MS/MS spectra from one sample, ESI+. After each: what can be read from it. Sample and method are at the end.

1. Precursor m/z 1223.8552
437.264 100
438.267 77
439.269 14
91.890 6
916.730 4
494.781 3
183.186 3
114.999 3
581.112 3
Not annotated. Elutes at 4.9 min.

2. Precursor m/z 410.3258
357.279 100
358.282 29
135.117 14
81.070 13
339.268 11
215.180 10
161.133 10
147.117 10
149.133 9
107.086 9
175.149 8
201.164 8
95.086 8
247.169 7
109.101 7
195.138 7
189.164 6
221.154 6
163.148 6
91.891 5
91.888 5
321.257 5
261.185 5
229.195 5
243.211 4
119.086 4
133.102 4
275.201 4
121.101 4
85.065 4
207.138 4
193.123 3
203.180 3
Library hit: Deoxycholic acid; C24H40O4; [M+NH4]+; CC(CCC(=O)O)C1CCC2C3CCC4CC(O)CCC4(C)C3CC(O)C12C. Could also be ChenoDeoxyCholic acid (CC(CCC(=O)O)C1CCC2C3C(O)CC4CC(O)CCC4(C)C3CCC12C). Elutes at 4.9 min.
Fragment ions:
- m/z 81.070 C6H9+
- m/z 95.086 C7H11+
- m/z 107.086 C8H11+
- m/z 109.101 C8H13+
- m/z 119.086 C9H11+
- m/z 121.101 C9H13+
- m/z 133.102 C10H13+
- m/z 135.117 C10H15+
- m/z 147.117 C11H15+
- m/z 149.133 C11H17+
- m/z 161.133 C12H17+
- m/z 163.148 C12H19+
- m/z 175.149 C13H19+
- m/z 189.164 C14H21+
- m/z 195.138 C12H19O2+
- m/z 201.164 C15H21+
- m/z 215.180 C16H23+
- m/z 221.154 C14H21O2+
- m/z 321.257 C24H33+ loss of H11NO4
- m/z 339.268 C24H35O+ loss of H9NO3
- m/z 357.279 C24H37O2+ loss of 2 H2O + NH3

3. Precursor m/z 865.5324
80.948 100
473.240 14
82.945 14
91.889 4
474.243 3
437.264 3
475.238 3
Not annotated. Elutes at 4.9 min.

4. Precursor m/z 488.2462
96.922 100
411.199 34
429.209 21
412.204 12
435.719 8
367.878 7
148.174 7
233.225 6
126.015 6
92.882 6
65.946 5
Not annotated. Elutes at 4.9 min.

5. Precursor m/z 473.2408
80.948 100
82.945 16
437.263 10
No annotation. Elutes at 4.9 min.

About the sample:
Source: Enterococcus faecium
Instrument: Q Exactive
Study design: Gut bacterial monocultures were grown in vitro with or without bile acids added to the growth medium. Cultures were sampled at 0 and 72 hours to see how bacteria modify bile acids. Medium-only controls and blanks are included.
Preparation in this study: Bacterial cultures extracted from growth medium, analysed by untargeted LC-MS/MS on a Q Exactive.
Sample: material: bacterial culture; treatment: bile acids added; time: 0 h; strain: G000174395 | Enterococcus faecium TX1330
Project: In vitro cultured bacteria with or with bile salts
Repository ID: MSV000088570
